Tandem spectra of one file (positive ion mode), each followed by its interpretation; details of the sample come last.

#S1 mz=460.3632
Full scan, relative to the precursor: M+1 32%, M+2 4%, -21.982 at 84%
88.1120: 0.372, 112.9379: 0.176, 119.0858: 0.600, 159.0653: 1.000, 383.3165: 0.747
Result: Composition C25H50NO6+; not identified further. Likely class: Glycerolipids. It comes off at 21.8 min. Energy setting: 30.
Assigned peaks: 159.0653 C7H11O4+; 119.0858 C9H11+

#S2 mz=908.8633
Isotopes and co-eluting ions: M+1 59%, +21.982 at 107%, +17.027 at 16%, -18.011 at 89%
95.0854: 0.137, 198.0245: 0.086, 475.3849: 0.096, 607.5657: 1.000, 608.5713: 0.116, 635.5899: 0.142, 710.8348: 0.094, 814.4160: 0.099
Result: [M+NH4]+ of TG 54:0, C57H110O6 (rule-based lipid annotation). It comes off at 21.8 min. Energy setting: 30.
Assigned peaks: 607.5657 C39H75O4+; 95.0854 C7H11+

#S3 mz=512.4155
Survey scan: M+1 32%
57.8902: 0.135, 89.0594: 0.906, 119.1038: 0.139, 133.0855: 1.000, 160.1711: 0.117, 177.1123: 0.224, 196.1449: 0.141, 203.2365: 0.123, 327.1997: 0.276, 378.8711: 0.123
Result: Ion C26H58NO8+, likely [M+NH4]+ of C26H54O8; structure open. Likely class: Organooxygen compounds. It comes off at 21.8 min. Energy setting: 30.
Assigned peaks: 177.1123 C8H17O4+; 133.0855 C6H13O3+; 89.0594 C4H9O2+
Chance of each structure for C26H54O8 [M+NH4]+: Dodecylheptaglycol, CCCCCCCCCCCCOCCOCCOCCOCCOCCOCCOCCO: 30%; CCCCCCCCCCC(C)OCCOCCOCCOCCOCCOCCOCCO (in silico): 5%; none of these: 65%

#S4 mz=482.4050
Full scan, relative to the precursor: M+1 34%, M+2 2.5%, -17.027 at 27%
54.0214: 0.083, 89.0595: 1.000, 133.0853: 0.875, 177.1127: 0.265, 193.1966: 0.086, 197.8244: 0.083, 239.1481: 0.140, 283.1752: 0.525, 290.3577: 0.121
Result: Ion C25H56NO7+, likely [M+NH4]+ of C25H52O7; structure open. Likely class: Organooxygen compounds. It comes off at 21.8 min. Energy setting: 30.
Assigned peaks: 283.1752 C12H27O7+ (loss of C13H29N); 239.1481 C10H23O6+
Chance of each structure for C25H52O7 [M+NH4]+: CCCCCCCCCCCCCOCCOCCOCCOCCOCCOCCO: 28%; CCCCCCCCCCCC(C)OCCOCCOCCOCCOCCOCCO (in silico): 6%; none of these: 66%

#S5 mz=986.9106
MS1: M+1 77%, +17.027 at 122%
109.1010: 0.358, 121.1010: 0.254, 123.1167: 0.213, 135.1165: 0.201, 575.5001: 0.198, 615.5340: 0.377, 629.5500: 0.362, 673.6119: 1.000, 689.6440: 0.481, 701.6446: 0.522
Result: Lipid: TG 60:3 (C63H116O6, [M+NH4]+). It comes off at 21.8 min. Energy setting: 30.
Assigned peaks: 701.6446 C46H85O4+; 689.6440 C45H85O4+; 673.6119 C44H81O4+; 629.5500 C41H73O4+; 615.5340 C40H71O4+; 135.1165 C10H15+; 123.1167 C9H15+; 121.1010 C9H13+; 109.1010 C8H13+

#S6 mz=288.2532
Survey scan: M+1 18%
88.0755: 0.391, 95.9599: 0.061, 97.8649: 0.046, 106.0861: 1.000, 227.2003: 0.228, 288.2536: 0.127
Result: Lauryl diethanolamide, CCCCCCCCCCCC(=O)N(CCO)CCO or a close isomer (C16H33NO3, [M+H]+). Likely class: Fatty Acyls. It comes off at 21.8 min. Energy setting: 30.
Assigned peaks: 288.2536 C16H34NO3+ precursor; 227.2003 C14H27O2+ (loss of C2H7NO); 106.0861 C4H12NO2+ (loss of C12H22O); 88.0755 C4H10NO+
Chance of each structure for C16H33NO3 [M+H]+: Lauryl diethanolamide, CCCCCCCCCCCC(=O)N(CCO)CCO: 16%; none of these: 84%

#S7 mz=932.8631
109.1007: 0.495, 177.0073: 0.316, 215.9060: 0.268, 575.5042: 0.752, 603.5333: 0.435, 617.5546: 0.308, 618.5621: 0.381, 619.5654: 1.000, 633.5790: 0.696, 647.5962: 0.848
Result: Tentative composition C59H114NO6+. It comes off at 21.7 min. Energy setting: 30.
Assigned peaks: 647.5962 C42H79O4+; 633.5790 C41H77O4+; 619.5654 C40H75O4+; 603.5333 C39H71O4+; 109.1007 C8H13+

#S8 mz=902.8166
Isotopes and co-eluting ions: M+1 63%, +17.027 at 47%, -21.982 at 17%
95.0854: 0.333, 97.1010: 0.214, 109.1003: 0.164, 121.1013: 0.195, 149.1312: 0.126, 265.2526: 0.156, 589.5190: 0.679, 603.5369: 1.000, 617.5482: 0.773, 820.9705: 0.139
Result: [M+NH4]+ of TG 54:3, C57H104O6 (rule-based lipid annotation). Only the total of carbons and double bonds is known. It comes off at 21.8 min. Energy setting: 30.
Assigned peaks: 617.5482 C40H73O4+; 589.5190 C38H69O4+; 265.2526 C18H33O+; 121.1013 C9H13+; 109.1003 C8H13+; 97.1010 C7H13+; 95.0854 C7H11+

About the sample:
Organism: Caenorhabditis elegans
Acquired on: Thermo Orbitrap ID-X Tribrid
Sample metadata: medium: NGM plates with OP50, 51 mM NaCl; material: whole worms (day 1 adults); time: day 1 adult; method: positive mode lipidomics, C18; genotype: osm-8(dr170) ptr-23(dr180) double mutant; chromatography: Reversed phase; Thermo Accucore Vanquish C18+ UHPLC (100 x 2.1mm, 1.5um)
Study: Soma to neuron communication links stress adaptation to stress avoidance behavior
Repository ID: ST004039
